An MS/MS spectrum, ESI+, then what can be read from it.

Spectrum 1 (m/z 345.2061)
345.206 999 precursor
203.107 701 C13H15O2+ loss of C8H14O2
271.205 468 C19H27O+ loss of C2H2O3
202.084 417
165.091 344 C10H13O2+ loss of C11H16O2
109.101 312 C8H13+
95.086 227 C7H11+
107.086 221 C8H11+
121.101 221 C9H13+
81.070 210 C6H9+
275.200 206 C18H27O2+ loss of C3H2O2
77.006 198
151.112 197 C10H15O+ loss of C11H14O3
189.091 187 C12H13O2+ loss of C9H16O2
327.231 177
133.101 172 C10H13+
135.117 166 C10H15+
94.032 165
149.096 165 C10H13O+ loss of C11H16O3
93.070 163 C7H9+
145.102 148 C11H13+
119.086 146 C9H11+
Annotation: The ion is C21H29O4+. Estimated probability 0.99. It comes off at 4.1 min.

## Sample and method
Species: Rattus norvegicus
Mass spectrometer: Q Exactive
Material: feces
Title: ONR RatStudy
